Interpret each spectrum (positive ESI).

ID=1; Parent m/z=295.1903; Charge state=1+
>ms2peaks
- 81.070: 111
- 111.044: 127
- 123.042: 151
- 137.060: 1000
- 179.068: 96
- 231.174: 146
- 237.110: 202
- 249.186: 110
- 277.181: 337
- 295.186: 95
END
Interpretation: Ion formula C17H27O4+; adduct and structure open. Estimated probability 1.00. Retention 5.7 min.
Peak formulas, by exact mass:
  81.070 C6H9+
  111.044 C6H7O2+
  137.060 C8H9O2+
  231.174 C16H23O+ (loss of CH2O2 + H2O)
  277.181 C17H25O3+ (loss of H2O)

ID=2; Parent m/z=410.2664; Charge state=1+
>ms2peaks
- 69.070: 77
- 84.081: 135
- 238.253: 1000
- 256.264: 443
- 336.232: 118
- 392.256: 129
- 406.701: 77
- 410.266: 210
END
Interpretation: Lipid LPE O-14:1 (C19H40NO6P, [M+H]+); chains and positions are not fixed. Estimated probability 0.93. Retention 5.8 min.
Peak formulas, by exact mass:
  69.070 C5H9+
  84.081 C5H10N+
  238.253 C16H32N+
  256.264 C16H34NO+
  392.256 C19H39NO5P+ (loss of H2O)
  410.266 precursor

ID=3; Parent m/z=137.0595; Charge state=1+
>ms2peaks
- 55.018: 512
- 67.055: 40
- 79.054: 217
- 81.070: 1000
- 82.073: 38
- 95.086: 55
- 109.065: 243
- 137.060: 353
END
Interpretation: Ion formula C8H9O2+; adduct and structure open. Estimated probability 1.00. Retention 5.8 min.
Peak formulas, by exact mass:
  55.018 C3H3O+ (loss of C5H6O)
  79.054 C6H7+ (loss of C2H2O2)
  81.070 C6H9+ (loss of C2O2)
  109.065 C7H9O+ (loss of CO)
  137.060 precursor

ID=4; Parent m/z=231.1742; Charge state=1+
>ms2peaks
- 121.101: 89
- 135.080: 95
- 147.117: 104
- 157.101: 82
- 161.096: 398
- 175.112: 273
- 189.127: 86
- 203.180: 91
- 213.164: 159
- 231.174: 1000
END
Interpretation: Ion formula C16H23O+; adduct and structure open. Estimated probability 1.00. Retention 5.8 min.
Peak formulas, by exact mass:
  121.101 C9H13+
  135.080 C9H11O+ (loss of C7H12)
  147.117 C11H15+ (loss of C5H8O)
  157.101 C12H13+ (loss of C4H10O)
  161.096 C11H13O+ (loss of C5H10)
  175.112 C12H15O+ (loss of C4H8)
  189.127 C13H17O+ (loss of C3H6)
  203.180 C15H23+ (loss of CO)
  213.164 C16H21+ (loss of H2O)
  231.174 precursor

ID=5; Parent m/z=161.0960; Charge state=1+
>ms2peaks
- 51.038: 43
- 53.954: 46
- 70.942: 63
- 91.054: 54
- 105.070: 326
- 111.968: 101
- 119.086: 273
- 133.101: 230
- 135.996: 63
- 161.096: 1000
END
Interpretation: Ion formula C11H13O+; adduct and structure open. Estimated probability 1.00. Retention 5.8 min.
Peak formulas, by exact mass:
  91.054 C7H7+ (loss of C4H6O)
  105.070 C8H9+ (loss of C3H4O)
  119.086 C9H11+ (loss of C2H2O)
  133.101 C10H13+ (loss of CO)
  161.096 precursor

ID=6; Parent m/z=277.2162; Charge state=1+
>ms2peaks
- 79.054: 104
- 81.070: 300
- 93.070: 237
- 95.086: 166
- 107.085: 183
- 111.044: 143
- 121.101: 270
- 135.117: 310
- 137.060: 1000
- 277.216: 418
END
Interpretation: Ion formula C18H29O2+; adduct and structure open. Estimated probability 1.00. Retention 5.9 min.
Peak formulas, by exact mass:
  79.054 C6H7+
  81.070 C6H9+
  93.070 C7H9+
  95.086 C7H11+
  107.085 C8H11+
  111.044 C6H7O2+
  121.101 C9H13+
  135.117 C10H15+
  137.060 C8H9O2+
  277.216 precursor

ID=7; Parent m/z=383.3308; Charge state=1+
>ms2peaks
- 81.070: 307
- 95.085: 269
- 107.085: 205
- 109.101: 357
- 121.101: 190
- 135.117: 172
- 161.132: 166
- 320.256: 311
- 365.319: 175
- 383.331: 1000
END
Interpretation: Ion formula C27H43O+; adduct and structure open. Estimated probability 1.00. Retention 5.9 min.
Peak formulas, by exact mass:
  81.070 C6H9+
  95.085 C7H11+
  107.085 C8H11+
  109.101 C8H13+
  121.101 C9H13+
  135.117 C10H15+
  161.132 C12H17+
  383.331 precursor

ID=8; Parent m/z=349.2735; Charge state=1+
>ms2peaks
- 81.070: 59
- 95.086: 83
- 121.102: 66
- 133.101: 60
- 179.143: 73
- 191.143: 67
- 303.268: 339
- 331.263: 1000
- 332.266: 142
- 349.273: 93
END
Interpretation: Ion formula C22H37O3+; adduct and structure open. Estimated probability 1.00. Retention 5.9 min.
Peak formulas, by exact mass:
  81.070 C6H9+
  95.086 C7H11+
  121.102 C9H13+
  133.101 C10H13+
  179.143 C12H19O+
  191.143 C13H19O+
  303.268 C21H35O+ (loss of CH2O2)
  331.263 C22H35O2+ (loss of H2O)
  349.273 precursor

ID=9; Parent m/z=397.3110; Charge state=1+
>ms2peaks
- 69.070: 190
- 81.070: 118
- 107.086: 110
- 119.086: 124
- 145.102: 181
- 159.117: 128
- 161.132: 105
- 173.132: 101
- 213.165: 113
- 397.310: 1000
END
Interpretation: Ion formula C27H41O2+; adduct and structure open. Estimated probability 1.00. Retention 6.2 min.
Peak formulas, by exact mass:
  69.070 C5H9+
  81.070 C6H9+
  107.086 C8H11+
  119.086 C9H11+
  145.102 C11H13+
  159.117 C12H15+
  161.132 C12H17+
  173.132 C13H17+
  213.165 C16H21+
  397.310 precursor

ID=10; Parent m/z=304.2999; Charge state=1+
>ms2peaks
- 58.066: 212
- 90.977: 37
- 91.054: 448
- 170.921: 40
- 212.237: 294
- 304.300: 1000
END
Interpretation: [M]+ of C21H38N: Benzododecinium, CCCCCCCCCCCC[N+](C)(C)Cc1ccccc1, or an isomer much like it. Estimated probability 0.97. Retention 6.3 min.
Chance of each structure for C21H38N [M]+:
  Benzododecinium, CCCCCCCCCCCC[N+](C)(C)Cc1ccccc1 (0.97)
  other (0.03)
Peak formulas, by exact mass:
  58.066 C3H8N+
  91.054 C7H7+
  212.237 C14H30N+ (loss of C7H8)
  304.300 precursor

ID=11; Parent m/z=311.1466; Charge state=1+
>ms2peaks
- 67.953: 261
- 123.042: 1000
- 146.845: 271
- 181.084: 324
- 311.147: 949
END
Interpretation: Ion formula C14H24NaO6+; adduct and structure open. Estimated probability 0.92. Retention 6.3 min.
Chance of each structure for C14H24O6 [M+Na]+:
  triethyl pentane-1,3,5-tricarboxylate, CCOC(=O)CCC(CCC(=O)OCC)C(=O)OCC (0.14)
  other (0.86)
Peak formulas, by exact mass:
  123.042 C5H8NaO2+
  181.084 C8H14NaO3+
  311.147 precursor

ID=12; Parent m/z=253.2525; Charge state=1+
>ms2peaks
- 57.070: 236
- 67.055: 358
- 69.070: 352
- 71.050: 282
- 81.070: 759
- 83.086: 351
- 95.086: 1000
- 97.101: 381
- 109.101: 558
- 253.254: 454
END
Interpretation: Level 3: related to FOH 18:2, with -CH2 (-14.0157 Da). Likely C17H32O, observed as [M+H]+. Reads as one CH2 fewer (demethylated form or lower homolog). Treat the relationship as a lead only. Retention 6.3 min.
Peak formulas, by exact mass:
  57.070 C4H9+
  67.055 C5H7+
  69.070 C5H9+
  71.050 C4H7O+
  81.070 C6H9+
  83.086 C6H11+
  95.086 C7H11+
  97.101 C7H13+
  109.101 C8H13+
  253.254 precursor

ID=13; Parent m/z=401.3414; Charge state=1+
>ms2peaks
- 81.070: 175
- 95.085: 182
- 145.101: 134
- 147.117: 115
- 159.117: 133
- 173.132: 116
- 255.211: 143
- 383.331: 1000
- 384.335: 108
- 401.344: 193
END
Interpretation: Ion formula C27H45O2+; adduct and structure open. Estimated probability 1.00. Retention 6.3 min.
Peak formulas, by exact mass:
  81.070 C6H9+
  95.085 C7H11+
  145.101 C11H13+
  147.117 C11H15+
  159.117 C12H15+
  173.132 C13H17+
  255.211 C19H27+
  383.331 C27H43O+ (loss of H2O)
  401.344 precursor

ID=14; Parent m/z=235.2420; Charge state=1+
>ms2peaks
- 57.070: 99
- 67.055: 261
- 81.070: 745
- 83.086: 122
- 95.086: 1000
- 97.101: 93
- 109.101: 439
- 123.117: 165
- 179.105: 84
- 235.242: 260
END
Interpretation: Ion formula C17H31+; adduct and structure open. Estimated probability 1.00. Retention 6.3 min.
Chance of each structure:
  heptadeca-8,10-dien-7-ol, CCCCCCC=CC=CC(O)CCCCCC as [M+H-H2O]+ (0.07)
  heptadeca-9,11-dien-8-ol, CCCCCC=CC=CC(O)CCCCCCC as [M+H-H2O]+ (0.07)
  heptadeca-7,9-dien-6-ol, CCCCCCCC=CC=CC(O)CCCCC as [M+H-H2O]+ (0.07)
  3Z,6Z,9Z-Heptadecatriene, CCC=CCC=CCC=CCCCCCCC as [M+H]+ (0.07)
  other (0.72)
Peak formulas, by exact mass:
  57.070 C4H9+
  67.055 C5H7+
  81.070 C6H9+
  83.086 C6H11+
  95.086 C7H11+
  97.101 C7H13+
  109.101 C8H13+
  123.117 C9H15+
  235.242 precursor

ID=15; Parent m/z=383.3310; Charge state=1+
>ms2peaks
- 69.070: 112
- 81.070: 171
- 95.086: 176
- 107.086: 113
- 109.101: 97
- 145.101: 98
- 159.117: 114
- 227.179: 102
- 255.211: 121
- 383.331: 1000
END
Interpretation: Ion formula C27H43O+; adduct and structure open. Estimated probability 1.00. Possibly an in-source product of scan 13. Retention 6.4 min.
Peak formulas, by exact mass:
  69.070 C5H9+
  81.070 C6H9+
  95.086 C7H11+
  107.086 C8H11+
  109.101 C8H13+
  145.101 C11H13+
  159.117 C12H15+
  227.179 C17H23+
  255.211 C19H27+
  383.331 precursor

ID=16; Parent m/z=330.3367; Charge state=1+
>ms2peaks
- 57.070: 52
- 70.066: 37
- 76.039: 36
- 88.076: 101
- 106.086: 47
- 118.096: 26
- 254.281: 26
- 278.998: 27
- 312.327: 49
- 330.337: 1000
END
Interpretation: Ion formula C20H44NO2+; adduct and structure open. Estimated probability 1.00. Retention 6.4 min.
Peak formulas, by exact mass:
  57.070 C4H9+
  312.327 C20H42NO+ (loss of H2O)
  330.337 precursor

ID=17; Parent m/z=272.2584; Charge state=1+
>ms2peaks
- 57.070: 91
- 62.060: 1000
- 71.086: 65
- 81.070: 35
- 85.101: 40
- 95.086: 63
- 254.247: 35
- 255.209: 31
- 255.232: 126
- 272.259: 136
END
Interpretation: Myristoyl Ethanolamide, C16H33NO2, [M+H]+, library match (level 2). SMILES CCCCCCCCCCCCCC(=O)NCCO Lipid shorthand: NAE 14:0. The spectrum does not place double bonds or branches. Retention 6.4 min.
Peak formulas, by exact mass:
  57.070 C4H9+
  62.060 C2H8NO+
  71.086 C5H11+
  81.070 C6H9+
  85.101 C6H13+
  95.086 C7H11+
  254.247 C16H32NO+ (loss of H2O)
  272.259 precursor

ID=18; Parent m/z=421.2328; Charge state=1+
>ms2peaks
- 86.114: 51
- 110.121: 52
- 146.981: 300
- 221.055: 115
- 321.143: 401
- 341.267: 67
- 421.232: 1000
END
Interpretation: Ion C18H39NaO7P+, likely [M+Na]+ of C18H39O7P; structure open. Estimated probability 0.97. Retention 6.5 min.
Chance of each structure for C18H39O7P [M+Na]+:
  Tri(butoxyethyl)phosphate, CCCCOCCOP(=O)(OCCOCCCC)OCCOCCCC (0.17)
  other (0.83)
Peak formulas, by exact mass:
  146.981 C2H5NaO4P+
  221.055 C6H15NaO5P+
  321.143 C12H27NaO6P+
  341.267 C18H38NaO4+ (loss of HPO3)
  421.232 precursor

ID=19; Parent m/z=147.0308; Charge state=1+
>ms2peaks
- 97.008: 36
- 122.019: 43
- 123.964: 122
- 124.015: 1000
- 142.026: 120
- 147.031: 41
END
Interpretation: Unassigned. Retention 6.5 min.

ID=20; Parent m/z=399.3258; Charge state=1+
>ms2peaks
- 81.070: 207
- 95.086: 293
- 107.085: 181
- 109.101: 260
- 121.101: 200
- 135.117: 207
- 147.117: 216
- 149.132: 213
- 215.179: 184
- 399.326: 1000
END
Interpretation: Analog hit: ChenoDeoxyCholic acid | CC(CCC(=O)O)C1CCC2C3C(O)CC4CC(O)CCC4(C)C3CCC12C | [M+H-2H2O]+ | delta +42.0470 | +C3H6. Ion formula C27H43O2+. The formula is firmer than the structure. Retention 6.7 min.
Peak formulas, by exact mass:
  81.070 C6H9+
  95.086 C7H11+
  107.085 C8H11+
  109.101 C8H13+
  121.101 C9H13+
  135.117 C10H15+
  147.117 C11H15+
  149.132 C11H17+
  215.179 C16H23+
  399.326 precursor

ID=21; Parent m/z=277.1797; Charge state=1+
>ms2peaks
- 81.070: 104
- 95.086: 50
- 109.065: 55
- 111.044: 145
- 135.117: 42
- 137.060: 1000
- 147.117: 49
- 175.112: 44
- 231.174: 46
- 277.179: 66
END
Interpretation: Ion formula C17H25O3+; adduct and structure open. Estimated probability 1.00. Retention 6.7 min.
Peak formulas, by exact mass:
  81.070 C6H9+
  95.086 C7H11+
  109.065 C7H9O+
  111.044 C6H7O2+
  135.117 C10H15+
  137.060 C8H9O2+
  147.117 C11H15+
  175.112 C12H15O+
  231.174 C16H23O+ (loss of CH2O2)
  277.179 precursor

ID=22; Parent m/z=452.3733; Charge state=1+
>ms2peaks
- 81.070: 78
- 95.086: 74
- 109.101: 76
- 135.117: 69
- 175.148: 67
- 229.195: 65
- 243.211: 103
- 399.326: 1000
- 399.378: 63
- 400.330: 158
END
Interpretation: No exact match. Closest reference: ChenoDeoxyCholic acid, CC(CCC(=O)O)C1CCC2C3C(O)CC4CC(O)CCC4(C)C3CCC12C ([M+NH4]+ 410.3265), shifted by +42.0470 (+C3H6). Ion C27H50NO4+, neutral C27H46O4. The scaffold is a hypothesis. Retention 6.7 min.
Peak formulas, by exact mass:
  81.070 C6H9+
  95.086 C7H11+
  109.101 C8H13+
  135.117 C10H15+
  175.148 C13H19+
  229.195 C17H25+
  243.211 C18H27+
  399.326 C27H43O2+ (loss of 2 H2O + NH3)

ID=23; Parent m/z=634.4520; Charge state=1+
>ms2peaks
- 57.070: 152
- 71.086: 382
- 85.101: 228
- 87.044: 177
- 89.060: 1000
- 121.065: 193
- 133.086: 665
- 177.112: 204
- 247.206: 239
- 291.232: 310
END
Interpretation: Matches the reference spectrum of Nonoxynol-9. Formula C33H60O10, ion [M+NH4]+, structure CCCCCCCCCc1ccc(OCCOCCOCCOCCOCCOCCOCCOCCOCCO)cc1. No standard was run, so an isomer is possible. Retention 6.8 min.
Peak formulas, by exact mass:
  57.070 C4H9+ from *CCCC
  71.086 C5H11+ from *CCCCC
  85.101 C6H13+ from *CCCCCC
  87.044 C4H7O2+
  89.060 C4H9O2+ from *CCOCCO
  121.065 C8H9O+
  133.086 C6H13O3+ from *CCOCCOCCO
  177.112 C8H17O4+ from *CCOCCOCCOCCO
  247.206 C17H27O+ from *CCOc1ccc(CCCCCCCCC)cc1
  291.232 C19H31O2+ from *CCOCCOc1ccc(CCCCCCCCC)cc1

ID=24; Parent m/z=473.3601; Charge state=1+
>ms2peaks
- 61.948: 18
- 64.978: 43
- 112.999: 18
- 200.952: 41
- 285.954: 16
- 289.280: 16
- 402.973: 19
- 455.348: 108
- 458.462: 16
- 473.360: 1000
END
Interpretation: Not annotated. Retention 6.8 min.

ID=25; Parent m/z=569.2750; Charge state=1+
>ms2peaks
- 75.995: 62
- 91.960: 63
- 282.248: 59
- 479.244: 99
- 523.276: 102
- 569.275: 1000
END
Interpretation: Unassigned. Retention 6.8 min.

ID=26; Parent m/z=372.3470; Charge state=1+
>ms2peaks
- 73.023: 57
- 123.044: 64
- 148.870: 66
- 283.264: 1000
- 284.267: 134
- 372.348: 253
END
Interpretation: Ion formula C22H46NO3+; adduct and structure open. Estimated probability 0.97. Retention 7.0 min.
Peak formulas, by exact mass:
  283.264 C18H35O2+ (loss of C4H11NO)
  372.348 precursor

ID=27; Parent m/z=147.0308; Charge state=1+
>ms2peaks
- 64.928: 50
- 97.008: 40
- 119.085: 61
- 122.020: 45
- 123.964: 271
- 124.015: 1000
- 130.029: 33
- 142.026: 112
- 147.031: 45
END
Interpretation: No annotation. Retention 7.0 min.

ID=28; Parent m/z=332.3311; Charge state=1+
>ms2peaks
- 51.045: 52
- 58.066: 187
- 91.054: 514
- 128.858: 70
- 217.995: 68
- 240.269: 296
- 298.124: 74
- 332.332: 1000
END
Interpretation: [M]+ of C23H42N: Benzyl-dimethyl-tetradecylammonium, CCCCCCCCCCCCCC[N+](C)(C)Cc1ccccc1, or an isomer much like it. Likely class: Benzene and substituted derivatives. Estimated probability 0.94. Retention 7.1 min.
Chance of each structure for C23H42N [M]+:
  Benzyl-dimethyl-tetradecylammonium, CCCCCCCCCCCCCC[N+](C)(C)Cc1ccccc1 (0.94)
  other (0.06)
Peak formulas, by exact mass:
  58.066 C3H8N+
  91.054 C7H7+
  240.269 C16H34N+ (loss of C7H8)
  332.332 precursor

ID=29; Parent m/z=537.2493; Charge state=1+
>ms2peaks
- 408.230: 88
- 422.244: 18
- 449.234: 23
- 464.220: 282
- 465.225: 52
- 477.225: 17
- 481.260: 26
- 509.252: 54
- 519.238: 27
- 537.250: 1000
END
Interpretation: No confident match or formula. Retention 7.3 min.

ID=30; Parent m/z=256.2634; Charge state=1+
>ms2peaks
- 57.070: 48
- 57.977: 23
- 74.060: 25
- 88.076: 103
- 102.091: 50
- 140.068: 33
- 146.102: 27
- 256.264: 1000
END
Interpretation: [M+H]+ of C16H33NO: Palmitamide, CCCCCCCCCCCCCCCC(N)=O, or an isomer much like it. Estimated probability 0.91. Retention 7.5 min.
Chance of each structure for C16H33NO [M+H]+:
  Palmitamide, CCCCCCCCCCCCCCCC(N)=O (0.91)
  other (0.09)
Peak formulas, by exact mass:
  57.070 C4H9+
  74.060 C3H8NO+
  88.076 C4H10NO+
  102.091 C5H12NO+
  256.264 precursor

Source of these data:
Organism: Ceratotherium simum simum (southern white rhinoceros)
Acquired on: Q Exactive
Sample: sex: male; extract: methanol-water (1:1); material: feces; method: C18 reverse phase, positive ESI, Q Exactive; health: healthy
Project: SD Zoo - Rhino fecal samples 2019
MassIVE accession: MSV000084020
